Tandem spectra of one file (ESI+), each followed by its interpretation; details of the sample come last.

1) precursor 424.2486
• (81.0334,129) <C5H5O+>
• (98.0600,999) <C5H8NO+>
• (107.0854,110) <C8H11+>
• (110.0965,215) <C7H12N+>
• (136.0760,109) <C8H10NO+>
• (143.0858,112) <C11H11+>
• (145.1015,110) <C11H13+>
• (154.0866,190) <C8H12NO2+>
• (157.1016,159) <C12H13+>
• (169.1018,160) <C13H13+>
• (171.1174,133) <C13H15+>
• (180.1390,170) <C11H18NO+>
• (183.1171,102) <C14H15+>
• (195.1175,115) <C15H15+>
• (209.1332,144) <C16H17+>
• (223.1489,114) <C17H19+>
• (380.2607,131)
• (424.2509,624) <C26H34NO4+ (precursor)>
Annotation: Ion formula C26H34NO4+; adduct and structure open. Estimated probability 0.99. RT = 8.4 min

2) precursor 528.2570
• (73.0280,376) <C3H5O2+>
• (80.0540,62)
• (87.0436,179) <C4H7O2+>
• (89.0593,524)
• (98.0596,121) <C5H8NO+>
• (99.0436,74) <C5H7O2+>
• (102.0671,72)
• (133.0855,317)
• (177.1119,116)
• (208.1331,118) <C12H18NO2+>
• (354.2039,188) <C20H29NNaO3+ (loss of C7H10O5)>
• (398.1945,252) <C21H29NNaO5+ (loss of C6H10O3)>
• (406.2360,517) <C24H33NNaO3+ (loss of C3H6O5)>
• (424.2468,999)
• (446.2543,85) <C25H36NO6+ (loss of C2H3NaO2)>
• (468.2357,659) <C25H35NNaO6+ (loss of C2H4O2)>
• (484.2682,80) <C26H39NNaO6+ (loss of CO2)>
• (528.2569,936) <C27H39NNaO8+ (precursor)>
Annotation: C27H39NNaO8+; most likely C27H39NO8 as [M+Na]+. No structure assigned. Estimated probability 0.99. RT = 8.2 min

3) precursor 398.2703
• (93.0698,105) <C7H9+>
• (95.0491,107) <C6H7O+>
• (98.0600,999) <C5H8NO+>
• (107.0855,118) <C8H11+>
• (110.0964,178) <C7H12N+>
• (119.0855,115) <C9H11+>
• (131.0856,165) <C10H11+>
• (133.1012,117)
• (145.1013,168) <C11H13+>
• (147.1170,108) <C11H15+>
• (154.0864,251) <C8H12NO2+>
• (157.1013,108) <C12H13+>
• (159.1171,121) <C12H15+>
• (171.1172,142) <C13H15+>
• (180.1386,147) <C11H18NO+>
• (185.1330,123) <C14H17+>
• (225.1644,124) <C17H21+ (loss of C8H15NO3)>
• (398.2709,475) <C25H36NO3+ (precursor)>
Annotation: Tentative composition C25H36NO3+. Estimated probability 0.56. RT = 8.4 min

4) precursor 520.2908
• (93.0699,67) <C7H9+>
• (98.0601,386) <C5H8NO+>
• (99.0441,82) <C5H7O2+>
• (110.0965,195) <C7H12N+>
• (119.0857,67) <C9H11+>
• (128.1071,241) <C7H14NO+>
• (145.1014,102) <C11H13+>
• (154.0865,392) <C8H12NO2+>
• (157.1015,67) <C12H13+>
• (159.1171,130) <C12H15+>
• (180.1387,130) <C11H18NO+>
• (185.1329,70) <C14H17+>
• (208.1336,125) <C12H18NO2+>
• (268.1551,155) <C14H22NO4+>
• (300.1968,85) <C19H26NO2+>
• (318.2072,284) <C19H28NO3+>
• (442.2595,190) <C26H36NO5+ (loss of C2H6O3)>
• (460.2695,999) <C26H38NO6+ (loss of C2H4O2)>
Annotation: Ion formula C28H42NO8+; adduct and structure open. Estimated probability 1.00. RT = 8.4 min

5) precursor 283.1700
• (79.0542,575) <C6H7+>
• (81.0699,513) <C6H9+>
• (91.0542,945) <C7H7+ (loss of C12H16O2)>
• (93.0699,635) <C7H9+ (loss of C12H14O2)>
• (105.0699,775) <C8H9+ (loss of C11H14O2)>
• (129.0701,627) <C10H9+ (loss of C9H14O2)>
• (131.0858,894) <C10H11+ (loss of C9H12O2)>
• (143.0858,999) <C11H11+ (loss of C8H12O2)>
• (145.1015,692) <C11H13+ (loss of C8H10O2)>
• (155.0858,712) <C12H11+ (loss of C7H12O2)>
• (157.1016,708) <C12H13+ (loss of C7H10O2)>
• (169.1018,571) <C13H13+ (loss of C6H10O2)>
• (171.1174,722) <C13H15+ (loss of C6H8O2)>
• (172.1251,887) <C13H16+•>
• (181.1019,532) <C14H13+ (loss of C5H10O2)>
• (183.1175,584) <C14H15+ (loss of C5H8O2)>
• (237.1648,671) <C18H21+ (loss of CH2O2)>
• (283.1711,704) <C19H23O2+ (precursor)>
Annotation: Ion formula C19H23O2+; adduct and structure open. Estimated probability 0.99. RT = 8.1 min

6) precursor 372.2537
• (79.0542,121) <C6H7+>
• (81.0697,158) <C6H9+>
• (93.0698,220) <C7H9+>
• (95.0855,149) <C7H11+>
• (98.0600,999) <C5H8NO+>
• (105.0698,253) <C8H9+>
• (107.0854,214) <C8H11+>
• (110.0964,202)
• (119.0855,189) <C9H11+>
• (128.1070,134)
• (131.0856,156) <C10H11+>
• (133.1014,159)
• (143.0856,123) <C11H11+>
• (145.1013,322) <C11H13+>
• (154.0864,221)
• (157.1015,204) <C12H13+>
• (159.1172,213) <C12H15+>
• (372.2550,478) <C23H34NO3+ (precursor)>
Annotation: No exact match. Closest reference: Androisoxazole, CC12Cc3conc3CC1CCC1C2CCC2(C)C1CCC2(C)O ([M+H]+ 330.2428), shifted by +42.0106 (+C2H2O). That gives C23H33NO3 ([M+H]+). The scaffold is a hypothesis. RT = 8.4 min

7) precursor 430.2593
• (83.0489,159) <C5H7O+>
• (93.0696,128) <C7H9+>
• (98.0597,999) <C5H8NO+>
• (105.0695,130) <C8H9+>
• (107.0852,119) <C8H11+>
• (110.0962,136) <C7H12N+>
• (111.0437,346) <C6H7O2+>
• (119.0853,135) <C9H11+>
• (133.1009,128)
• (145.1009,130) <C11H13+>
• (147.1166,119) <C11H15+>
• (154.0860,270) <C8H12NO2+>
• (157.1010,129) <C12H13+>
• (159.1165,139) <C12H15+>
• (180.1383,179) <C11H18NO+>
• (320.2223,211) <C19H30NO3+ (loss of C6H6O2)>
• (412.2496,119) <C25H34NO4+ (loss of H2O)>
• (430.2592,565) <C25H36NO5+ (precursor)>
Annotation: Ion formula C25H36NO5+; adduct and structure open. Estimated probability 1.00. RT = 8.4 min

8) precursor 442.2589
• (67.0543,236) <C5H7+>
• (81.0335,112) <C5H5O+>
• (95.0492,133) <C6H7O+>
• (98.0601,999) <C5H8NO+>
• (105.0700,109) <C8H9+>
• (110.0966,194) <C7H12N+>
• (119.0857,125) <C9H11+>
• (136.0758,132) <C8H10NO+>
• (141.0548,262) <C7H9O3+>
• (143.0857,130) <C11H11+>
• (145.1014,143) <C11H13+>
• (154.0865,619) <C8H12NO2+>
• (157.1014,134) <C12H13+>
• (159.1172,166) <C12H15+>
• (169.1015,111) <C13H13+>
• (180.1386,320) <C11H18NO+>
• (208.1336,115) <C12H18NO2+>
• (442.2596,845) <C26H36NO5+ (precursor)>
Annotation: Ion formula C26H36NO5+; adduct and structure open. Estimated probability 0.98. RT = 8.4 min

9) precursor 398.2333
• (81.0335,193) <C5H5O+>
• (93.0699,80) <C7H9+>
• (98.0600,459) <C5H8NO+>
• (110.0964,182) <C7H12N+>
• (126.0914,117) <C7H12NO+>
• (128.1070,78) <C7H14NO+>
• (136.0758,237) <C8H10NO+>
• (143.0857,85) <C11H11+>
• (145.1013,239) <C11H13+>
• (152.1073,76) <C9H14NO+>
• (154.0863,999) <C8H12NO2+>
• (157.1013,110) <C12H13+>
• (180.1385,169) <C11H18NO+>
• (183.1170,80) <C14H15+>
• (189.0911,77) <C12H13O2+>
• (194.1177,125) <C11H16NO2+>
• (208.1333,112) <C12H18NO2+ (loss of C12H14O2)>
• (398.2333,351) <C24H32NO4+ (precursor)>
Annotation: Tentative composition C24H32NO4+. Estimated probability 0.84. RT = 8.2 min

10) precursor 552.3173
• (73.0283,200) <C3H5O2+>
• (81.0334,97) <C5H5O+>
• (87.0440,128) <C4H7O2+>
• (89.0596,396) <C4H9O2+>
• (98.0600,432) <C5H8NO+>
• (99.0440,142) <C5H7O2+>
• (133.0859,207)
• (150.0913,84) <C9H12NO+>
• (154.0862,246) <C8H12NO2+>
• (159.0652,82) <C7H11O4+>
• (208.1333,196) <C12H18NO2+>
• (268.1546,224) <C14H22NO4+>
• (316.2274,714) <C20H30NO2+>
• (376.2484,137) <C22H34NO4+ (loss of C7H12O5)>
• (442.2588,140) <C26H36NO5+ (loss of C3H10O4)>
• (448.3054,182) <C26H42NO5+ (loss of C3H4O4)>
• (474.2844,168) <C27H40NO6+ (loss of C2H6O3)>
• (492.2947,999) <C27H42NO7+ (loss of C2H4O2)>
Annotation: Ion formula C29H46NO9+; adduct and structure open. Estimated probability 1.00. RT = 8.2 min

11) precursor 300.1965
• (69.0698,192) <C5H9+>
• (81.0334,205) <C5H5O+>
• (91.0541,540) <C7H7+>
• (98.0600,999) <C5H8NO+>
• (105.0699,482) <C8H9+ (loss of C11H17NO2)>
• (110.0964,538) <C7H12N+ (loss of C12H14O2)>
• (117.0699,338) <C9H9+ (loss of C10H17NO2)>
• (119.0854,269) <C9H11+ (loss of C10H15NO2)>
• (131.0856,545) <C10H11+ (loss of C9H15NO2)>
• (133.1015,280)
• (143.0856,266) <C11H11+ (loss of C8H15NO2)>
• (145.1013,947) <C11H13+ (loss of C8H13NO2)>
• (147.1173,245) <C11H15+ (loss of C8H11NO2)>
• (154.0865,256) <C8H12NO2+ (loss of C11H14)>
• (157.1013,201) <C12H13+ (loss of C7H13NO2)>
• (159.1172,296) <C12H15+ (loss of C7H11NO2)>
• (185.1333,198) <C14H17+ (loss of C5H9NO2)>
• (300.1976,713) <C19H26NO2+ (precursor)>
Annotation: Ion formula C19H26NO2+; adduct and structure open. Another ion of the same compound would help confirm this. Estimated probability 0.96. RT = 8.4 min

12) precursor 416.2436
• (81.0698,131) <C6H9+>
• (93.0699,119) <C7H9+>
• (95.0855,141) <C7H11+>
• (98.0600,863) <C5H8NO+>
• (99.0441,195) <C5H7O2+>
• (105.0699,116) <C8H9+>
• (107.0855,143) <C8H11+>
• (113.0234,99) <C5H5O3+>
• (119.0856,115) <C9H11+>
• (133.1013,176)
• (136.0758,133) <C8H10NO+>
• (145.1013,201) <C11H13+>
• (150.0915,128) <C9H12NO+>
• (154.0863,422) <C8H12NO2+>
• (173.1327,97) <C13H17+>
• (208.1335,650) <C12H18NO2+>
• (398.2333,176) <C24H32NO4+ (loss of H2O)>
• (416.2437,999) <C24H34NO5+ (precursor)>
Annotation: Tentative composition C24H34NO5+. Estimated probability 0.80. RT = 8.2 min

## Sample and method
Organism or sample type: Burkholderia
Acquired on: Orbitrap ID-X
Study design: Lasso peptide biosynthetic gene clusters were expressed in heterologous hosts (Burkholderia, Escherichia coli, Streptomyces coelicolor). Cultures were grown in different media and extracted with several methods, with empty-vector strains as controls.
Preparation in this study: Culture extracts made by butanol extraction, XAD resin adsorption or methanol pellet extraction; non-targeted LC-MS/MS on an Orbitrap ID-X.
Sample: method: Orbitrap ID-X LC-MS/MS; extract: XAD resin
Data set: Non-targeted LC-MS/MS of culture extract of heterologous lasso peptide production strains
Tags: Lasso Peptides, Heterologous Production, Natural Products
